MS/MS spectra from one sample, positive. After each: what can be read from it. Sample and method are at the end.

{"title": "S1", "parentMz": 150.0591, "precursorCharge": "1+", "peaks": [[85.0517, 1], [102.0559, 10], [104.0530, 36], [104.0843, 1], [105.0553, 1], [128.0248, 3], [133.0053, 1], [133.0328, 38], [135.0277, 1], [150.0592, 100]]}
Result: Best structure, with high confidence: Methionine, CSCCC(N)C(=O)O (C5H11NO2S, [M+H]+). Likely class: Carboxylic acids and derivatives. RT 0.4 min.
Peak assignments: m/z 102.0559 C4H8NO2+ | m/z 104.0530 C4H10NS+ | m/z 133.0328 C5H9O2S+ | m/z 150.0592 precursor
Chance of each structure for C5H11NO2S [M+H]+: Methionine, CSCCC(N)C(=O)O 90% | none of these 10%

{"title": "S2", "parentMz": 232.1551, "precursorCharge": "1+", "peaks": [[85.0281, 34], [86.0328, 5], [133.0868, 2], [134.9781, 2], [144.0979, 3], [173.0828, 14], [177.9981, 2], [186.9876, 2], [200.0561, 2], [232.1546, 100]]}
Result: The ion is C11H22NO4+. RT 0.4 min.
Peak assignments: m/z 85.0281 C4H5O2+ | m/z 133.0868 C6H13O3+ | m/z 232.1546 precursor

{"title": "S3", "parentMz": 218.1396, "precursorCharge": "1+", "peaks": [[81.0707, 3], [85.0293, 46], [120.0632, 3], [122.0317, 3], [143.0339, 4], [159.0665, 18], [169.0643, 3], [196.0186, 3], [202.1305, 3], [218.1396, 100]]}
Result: The ion is C10H20NO4+. RT 0.6 min.
Peak assignments: m/z 81.0707 C6H9+ | m/z 85.0293 C4H5O2+ | m/z 159.0665 C7H11O4+ | m/z 218.1396 precursor

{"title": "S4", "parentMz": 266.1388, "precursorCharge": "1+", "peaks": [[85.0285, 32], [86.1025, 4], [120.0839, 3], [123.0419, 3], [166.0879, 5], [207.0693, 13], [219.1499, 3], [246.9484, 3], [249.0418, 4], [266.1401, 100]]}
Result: The ion is C14H20NO4+. RT 3.5 min.
Peak assignments: m/z 85.0285 C4H5O2+ | m/z 266.1401 precursor

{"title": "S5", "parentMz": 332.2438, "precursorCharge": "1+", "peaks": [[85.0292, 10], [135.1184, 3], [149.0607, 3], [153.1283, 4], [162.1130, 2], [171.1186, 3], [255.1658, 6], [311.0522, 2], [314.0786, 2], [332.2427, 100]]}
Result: acylcarnitine; CAR 10:0;O; C17H33NO5; [M+H]+. RT 5.2 min.
Peak assignments: m/z 85.0292 C4H5O2+ | m/z 149.0607 C9H9O2+ | m/z 153.1283 C10H17O+ | m/z 162.1130 C7H16NO3+ | m/z 332.2427 precursor

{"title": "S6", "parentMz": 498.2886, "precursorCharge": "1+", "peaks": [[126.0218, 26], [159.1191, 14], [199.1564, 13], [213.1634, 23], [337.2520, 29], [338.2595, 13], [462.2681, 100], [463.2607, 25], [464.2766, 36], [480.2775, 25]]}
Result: The ion is C26H44NO6S+. Likely class: Steroids and steroid derivatives. RT 5.6 min.
Peak assignments: m/z 126.0218 C2H8NO3S+ | m/z 213.1634 C16H21+ | m/z 337.2520 C24H33O+ | m/z 462.2681 C26H40NO4S+ | m/z 480.2775 C26H42NO5S+

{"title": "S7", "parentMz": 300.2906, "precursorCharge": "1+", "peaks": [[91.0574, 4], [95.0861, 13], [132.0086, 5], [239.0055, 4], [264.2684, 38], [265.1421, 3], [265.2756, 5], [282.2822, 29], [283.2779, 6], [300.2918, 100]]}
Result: The ion is C18H38NO2+. RT 6.0 min.
Peak assignments: m/z 95.0861 C7H11+ | m/z 264.2684 C18H34N+ | m/z 300.2918 precursor

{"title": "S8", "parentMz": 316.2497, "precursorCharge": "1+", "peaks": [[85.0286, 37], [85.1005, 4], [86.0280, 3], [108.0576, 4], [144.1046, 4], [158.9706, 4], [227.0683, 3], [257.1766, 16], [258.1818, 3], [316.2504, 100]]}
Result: The ion is C17H34NO4+. Likely class: Fatty Acyls. RT 6.1 min.
Peak assignments: m/z 85.0286 C4H5O2+ | m/z 85.1005 C6H13+ | m/z 257.1766 C14H25O4+ | m/z 316.2504 precursor

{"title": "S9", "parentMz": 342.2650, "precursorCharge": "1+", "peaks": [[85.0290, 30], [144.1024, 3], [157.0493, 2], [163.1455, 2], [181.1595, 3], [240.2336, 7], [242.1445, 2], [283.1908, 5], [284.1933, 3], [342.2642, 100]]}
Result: Lipid: CAR 12:1 (C19H35NO4, [M+H]+). RT 6.5 min.
Peak assignments: m/z 85.0290 C4H5O2+ | m/z 144.1024 C7H14NO2+ | m/z 157.0493 C7H9O4+ | m/z 181.1595 C12H21O+ | m/z 240.2336 C15H30NO+ | m/z 283.1908 C16H27O4+ | m/z 342.2642 precursor

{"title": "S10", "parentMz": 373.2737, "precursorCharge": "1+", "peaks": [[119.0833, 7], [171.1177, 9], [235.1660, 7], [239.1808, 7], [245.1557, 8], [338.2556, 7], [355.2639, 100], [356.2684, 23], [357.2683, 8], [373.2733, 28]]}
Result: The ion is C24H37O3+. RT 6.5 min.
Peak assignments: m/z 171.1177 C13H15+ | m/z 239.1808 C18H23+ | m/z 355.2639 C24H35O2+ | m/z 373.2733 precursor

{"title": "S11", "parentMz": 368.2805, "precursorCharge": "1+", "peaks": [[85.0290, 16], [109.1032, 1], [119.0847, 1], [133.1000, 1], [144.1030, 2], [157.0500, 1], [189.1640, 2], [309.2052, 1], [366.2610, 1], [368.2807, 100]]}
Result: Fragments are those of a acylcarnitine. Mass fits CAR 14:2, C21H37NO4, as [M+H]+. The chain is known only by its carbons and double bonds. RT 6.9 min.
Peak assignments: m/z 85.0290 C4H5O2+ | m/z 144.1030 C7H14NO2+ | m/z 157.0500 C7H9O4+ | m/z 189.1640 C14H21+ | m/z 368.2807 precursor

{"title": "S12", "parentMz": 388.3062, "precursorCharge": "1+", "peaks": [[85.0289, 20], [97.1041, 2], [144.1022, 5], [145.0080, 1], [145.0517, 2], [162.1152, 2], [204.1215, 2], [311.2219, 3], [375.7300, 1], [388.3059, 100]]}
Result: Lipid: CAR 14:0;O (C21H41NO5, [M+H]+). RT 6.9 min.
Peak assignments: m/z 85.0289 C4H5O2+ | m/z 144.1022 C7H14NO2+ | m/z 311.2219 C18H31O4+ | m/z 388.3059 precursor

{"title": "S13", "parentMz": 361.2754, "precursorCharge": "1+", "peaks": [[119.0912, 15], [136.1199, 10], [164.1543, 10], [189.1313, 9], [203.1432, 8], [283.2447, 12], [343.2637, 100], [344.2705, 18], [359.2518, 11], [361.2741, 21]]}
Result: The ion is C23H37O3+. RT 7.0 min.
Peak assignments: m/z 203.1432 C14H19O+ | m/z 343.2637 C23H35O2+ | m/z 344.2705 C23H36O2+• | m/z 361.2741 precursor

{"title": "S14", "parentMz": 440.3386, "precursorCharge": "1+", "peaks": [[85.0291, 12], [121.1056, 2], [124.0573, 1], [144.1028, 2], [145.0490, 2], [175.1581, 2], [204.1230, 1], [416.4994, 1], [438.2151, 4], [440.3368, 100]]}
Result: acylcarnitine; CAR 18:2;O; C25H45NO5; [M+H]+. RT 7.5 min.
Peak assignments: m/z 85.0291 C4H5O2+ | m/z 144.1028 C7H14NO2+ | m/z 145.0490 C6H9O4+ | m/z 204.1230 C9H18NO4+ | m/z 440.3368 precursor

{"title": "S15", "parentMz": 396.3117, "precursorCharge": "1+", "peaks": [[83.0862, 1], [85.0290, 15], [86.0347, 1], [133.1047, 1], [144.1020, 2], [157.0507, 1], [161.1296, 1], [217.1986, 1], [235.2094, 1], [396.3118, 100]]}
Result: The ion is C23H42NO4+. RT 7.6 min.
Peak assignments: m/z 83.0862 C6H11+ | m/z 85.0290 C4H5O2+ | m/z 144.1020 C7H14NO2+ | m/z 157.0507 C7H9O4+ | m/z 396.3118 precursor

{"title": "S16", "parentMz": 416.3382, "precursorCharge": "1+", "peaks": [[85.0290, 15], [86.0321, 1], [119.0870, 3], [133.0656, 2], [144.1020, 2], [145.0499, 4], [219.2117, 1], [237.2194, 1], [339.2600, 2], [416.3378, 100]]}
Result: CAR 16:0;O, C23H45NO5, [M+H]+; acylcarnitine by its class-specific fragments. Only the carbons, unsaturation and extra oxygens of the chain are known. RT 7.7 min.
Peak assignments: m/z 85.0290 C4H5O2+ | m/z 133.0656 C9H9O+ | m/z 144.1020 C7H14NO2+ | m/z 145.0499 C6H9O4+ | m/z 219.2117 C16H27+ | m/z 416.3378 precursor

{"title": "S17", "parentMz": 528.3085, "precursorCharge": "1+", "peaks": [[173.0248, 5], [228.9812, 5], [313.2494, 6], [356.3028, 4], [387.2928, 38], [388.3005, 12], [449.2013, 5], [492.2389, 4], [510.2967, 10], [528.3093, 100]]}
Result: Lipid: LPE 22:5 (C27H46NO7P, [M+H]+). Double-bond position and branching are not determined. RT 8.1 min.
Peak assignments: m/z 173.0248 C6H8NO3P+• | m/z 388.3005 C21H43NO3P+ | m/z 510.2967 C27H45NO6P+ | m/z 528.3093 precursor

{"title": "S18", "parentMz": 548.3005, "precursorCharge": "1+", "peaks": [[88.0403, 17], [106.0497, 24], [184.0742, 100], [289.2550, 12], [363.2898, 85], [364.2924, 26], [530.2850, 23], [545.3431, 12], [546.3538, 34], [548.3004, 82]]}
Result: [M+H]+ of LPS 20:3, C26H46NO9P. RT 8.2 min.
Peak assignments: m/z 88.0403 C3H6NO2+ | m/z 106.0497 C3H8NO3+ | m/z 184.0742 C5H15NO4P+ | m/z 363.2898 C23H39O3+

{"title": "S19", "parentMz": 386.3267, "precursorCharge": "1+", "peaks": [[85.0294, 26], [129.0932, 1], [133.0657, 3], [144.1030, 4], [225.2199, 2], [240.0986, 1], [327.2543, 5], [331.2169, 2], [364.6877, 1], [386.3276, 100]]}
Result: [M+H]+ of CAR 15:0, C22H43NO4 (rule-based lipid annotation). Branching and the place of the chain on the backbone are not determined. RT 8.2 min.
Peak assignments: m/z 85.0294 C4H5O2+ | m/z 133.0657 C9H9O+ | m/z 144.1030 C7H14NO2+ | m/z 327.2543 C19H35O4+ | m/z 386.3276 precursor

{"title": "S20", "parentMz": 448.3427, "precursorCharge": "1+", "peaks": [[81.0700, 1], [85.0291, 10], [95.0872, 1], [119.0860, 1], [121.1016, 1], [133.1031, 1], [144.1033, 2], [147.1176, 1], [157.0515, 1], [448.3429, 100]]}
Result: The ion is C27H46NO4+. RT 8.3 min.
Peak assignments: m/z 81.0700 C6H9+ | m/z 85.0291 C4H5O2+ | m/z 119.0860 C9H11+ | m/z 121.1016 C9H13+ | m/z 147.1176 C11H15+ | m/z 448.3429 precursor

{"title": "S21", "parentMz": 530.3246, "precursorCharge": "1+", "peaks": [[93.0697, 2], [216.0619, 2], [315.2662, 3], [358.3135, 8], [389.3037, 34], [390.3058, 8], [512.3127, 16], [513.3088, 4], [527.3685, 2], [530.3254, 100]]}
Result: lysophosphatidylethanolamine; LPE 22:4; C27H48NO7P; [M+H]+. RT 8.5 min.
Peak assignments: m/z 93.0697 C7H9+ | m/z 512.3127 C27H47NO6P+

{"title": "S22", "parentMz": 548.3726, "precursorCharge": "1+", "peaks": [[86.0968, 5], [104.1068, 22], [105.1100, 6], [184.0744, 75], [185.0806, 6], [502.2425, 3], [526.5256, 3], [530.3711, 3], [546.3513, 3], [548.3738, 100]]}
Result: lysophosphatidylcholine; LPC 20:2; C28H54NO7P; [M+H]+. The chain is known only by its carbons and double bonds. RT 8.7 min.
Peak assignments: m/z 86.0968 C5H12N+ | m/z 104.1068 C5H14NO+ | m/z 184.0744 C5H15NO4P+ | m/z 548.3738 precursor

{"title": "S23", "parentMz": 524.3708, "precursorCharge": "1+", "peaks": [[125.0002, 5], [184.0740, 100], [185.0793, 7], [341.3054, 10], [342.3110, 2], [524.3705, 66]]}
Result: The ion is C26H55NO7P+. Likely class: Glycerophospholipids. RT 8.8 min.
Peak assignments: m/z 125.0002 C2H6O4P+ | m/z 184.0740 C5H15NO4P+ | m/z 341.3054 C21H41O3+ | m/z 524.3705 precursor

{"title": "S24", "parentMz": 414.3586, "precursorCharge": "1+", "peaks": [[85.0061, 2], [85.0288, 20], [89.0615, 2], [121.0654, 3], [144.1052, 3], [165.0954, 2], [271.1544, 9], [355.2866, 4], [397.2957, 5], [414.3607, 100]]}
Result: The ion is C24H48NO4+. Likely class: Fatty Acyls. RT 9.0 min.
Peak assignments: m/z 85.0288 C4H5O2+ | m/z 121.0654 C8H9O+ | m/z 355.2866 C21H39O4+ | m/z 414.3607 precursor

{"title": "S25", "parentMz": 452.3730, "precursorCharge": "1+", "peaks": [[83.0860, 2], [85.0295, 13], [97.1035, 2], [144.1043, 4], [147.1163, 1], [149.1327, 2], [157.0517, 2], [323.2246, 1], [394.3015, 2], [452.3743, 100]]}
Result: The ion is C27H50NO4+. RT 9.0 min.
Peak assignments: m/z 83.0860 C6H11+ | m/z 85.0295 C4H5O2+ | m/z 147.1163 C11H15+ | m/z 149.1327 C11H17+ | m/z 452.3743 precursor

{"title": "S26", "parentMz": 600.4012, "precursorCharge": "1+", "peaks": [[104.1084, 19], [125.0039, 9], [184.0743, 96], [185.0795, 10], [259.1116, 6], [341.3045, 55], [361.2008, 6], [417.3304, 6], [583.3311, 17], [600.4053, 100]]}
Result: lysophosphatidylcholine; LPC 24:4; C32H58NO7P; [M+H]+. RT 9.2 min.
Peak assignments: m/z 184.0743 C5H15NO4P+ | m/z 259.1116 C19H15O+ | m/z 341.3045 C21H41O3+ | m/z 600.4053 precursor

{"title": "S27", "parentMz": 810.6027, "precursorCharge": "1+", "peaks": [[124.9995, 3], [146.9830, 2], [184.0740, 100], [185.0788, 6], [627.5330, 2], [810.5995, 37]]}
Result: C46H85NO8P+; most likely C46H84NO8P as [M+H]+. No structure assigned. RT 9.3 min.
Peak assignments: m/z 184.0740 C5H15NO4P+ | m/z 810.5995 precursor

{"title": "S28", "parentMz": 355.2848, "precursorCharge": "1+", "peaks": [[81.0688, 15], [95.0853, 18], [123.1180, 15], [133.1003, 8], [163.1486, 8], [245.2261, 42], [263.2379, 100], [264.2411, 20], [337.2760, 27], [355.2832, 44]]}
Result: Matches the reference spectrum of MG 18:2: C21H38O4, ion [M+H]+. RT 9.6 min.
Peak assignments: m/z 95.0853 C7H11+ | m/z 123.1180 C9H15+ | m/z 163.1486 C12H19+ | m/z 245.2261 C18H29+ | m/z 263.2379 C18H31O+ | m/z 337.2760 C21H37O3+ | m/z 355.2832 precursor

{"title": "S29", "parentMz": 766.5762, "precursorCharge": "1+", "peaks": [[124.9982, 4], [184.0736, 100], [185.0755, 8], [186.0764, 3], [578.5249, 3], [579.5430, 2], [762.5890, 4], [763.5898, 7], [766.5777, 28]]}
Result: [M+H]+ of PC O-36:5, C44H80NO7P (rule-based lipid annotation). RT 10.3 min.
Peak assignments: m/z 184.0736 C5H15NO4P+ | m/z 766.5777 precursor

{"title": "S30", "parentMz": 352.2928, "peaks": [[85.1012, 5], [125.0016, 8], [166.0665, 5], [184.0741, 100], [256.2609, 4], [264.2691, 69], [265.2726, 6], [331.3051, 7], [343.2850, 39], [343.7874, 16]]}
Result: Not annotated. RT 10.6 min.

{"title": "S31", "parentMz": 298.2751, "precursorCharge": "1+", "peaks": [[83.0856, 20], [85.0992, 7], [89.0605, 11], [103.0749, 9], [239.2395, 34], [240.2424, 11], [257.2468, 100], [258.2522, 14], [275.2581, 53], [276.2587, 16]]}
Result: The ion is C18H36NO2+. Another ion of the same compound would help confirm this. RT 10.6 min.
Peak assignments: m/z 83.0856 C6H11+ | m/z 103.0749 C5H11O2+ | m/z 257.2468 C16H33O2+

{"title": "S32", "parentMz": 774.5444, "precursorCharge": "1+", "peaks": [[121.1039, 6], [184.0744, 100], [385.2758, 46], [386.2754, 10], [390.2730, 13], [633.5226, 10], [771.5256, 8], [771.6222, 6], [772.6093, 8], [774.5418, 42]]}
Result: The ion is C45H77NO7P+. RT 11.2 min.
Peak assignments: m/z 184.0744 C5H15NO4P+ | m/z 385.2758 C25H37O3+ | m/z 774.5418 precursor

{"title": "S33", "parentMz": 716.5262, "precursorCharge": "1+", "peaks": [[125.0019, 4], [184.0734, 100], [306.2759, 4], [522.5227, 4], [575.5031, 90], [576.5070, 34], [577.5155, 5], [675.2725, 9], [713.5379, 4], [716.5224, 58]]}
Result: The ion is C39H75NO8P+. RT 11.3 min.
Peak assignments: m/z 184.0734 C5H15NO4P+ | m/z 575.5031 C37H67O4+ | m/z 716.5224 precursor

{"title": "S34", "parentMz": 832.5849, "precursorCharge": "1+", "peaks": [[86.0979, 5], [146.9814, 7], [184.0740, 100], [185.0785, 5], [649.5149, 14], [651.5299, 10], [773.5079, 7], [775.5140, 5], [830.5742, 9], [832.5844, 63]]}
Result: C48H83NO8P+; most likely C48H82NO8P as [M+H]+. No structure assigned. Likely class: Glycerophospholipids. RT 11.5 min.
Peak assignments: m/z 184.0740 C5H15NO4P+ | m/z 832.5844 precursor

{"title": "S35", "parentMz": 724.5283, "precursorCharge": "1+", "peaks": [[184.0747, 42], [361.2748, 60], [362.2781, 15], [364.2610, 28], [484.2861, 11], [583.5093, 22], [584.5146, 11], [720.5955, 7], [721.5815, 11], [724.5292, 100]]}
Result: The ion is C41H75NO7P+. RT 11.6 min.
Peak assignments: m/z 184.0747 C5H15NO4P+ | m/z 361.2748 C23H37O3+ | m/z 364.2610 C18H39NO4P+ | m/z 484.2861 C25H43NO6P+ | m/z 583.5093 C39H67O3+ | m/z 724.5292 precursor

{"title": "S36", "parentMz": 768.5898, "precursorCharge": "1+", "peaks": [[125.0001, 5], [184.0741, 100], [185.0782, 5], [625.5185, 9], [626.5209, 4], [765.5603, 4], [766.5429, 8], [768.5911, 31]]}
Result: ether phosphatidylcholine; PC O-36:4; C44H82NO7P; [M+H]+. RT 11.8 min.
Peak assignments: m/z 125.0001 C2H6O4P+ | m/z 184.0741 C5H15NO4P+ | m/z 768.5911 precursor

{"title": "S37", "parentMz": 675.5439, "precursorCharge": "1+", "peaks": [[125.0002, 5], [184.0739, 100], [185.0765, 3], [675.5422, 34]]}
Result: SM 32:1;O2, C37H75N2O6P, [M+H]+; sphingomyelin by its class-specific fragments. Sum composition; the individual chains are not resolved. RT 11.9 min.
Peak assignments: m/z 125.0002 C2H6O4P+ | m/z 184.0739 C5H15NO4P+ | m/z 675.5422 precursor

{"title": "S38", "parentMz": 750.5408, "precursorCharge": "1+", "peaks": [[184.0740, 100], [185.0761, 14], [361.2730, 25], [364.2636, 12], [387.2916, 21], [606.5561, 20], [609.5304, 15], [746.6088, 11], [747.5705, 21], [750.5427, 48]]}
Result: The ion is C43H77NO7P+. RT 11.9 min.
Peak assignments: m/z 184.0740 C5H15NO4P+ | m/z 361.2730 C23H37O3+ | m/z 387.2916 C25H39O3+ | m/z 750.5427 precursor

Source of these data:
Source: Mus musculus
Mass spectrometer: Bruker impact HD (Q-TOF)
Preparation in this study: Untargeted LC-MS/MS on a Bruker impact HD Q-TOF of extracts from maternal and fetal tissues, serum, urine, feces and cecal content.
Material: placenta
Time: embryonic day 17.5
Project: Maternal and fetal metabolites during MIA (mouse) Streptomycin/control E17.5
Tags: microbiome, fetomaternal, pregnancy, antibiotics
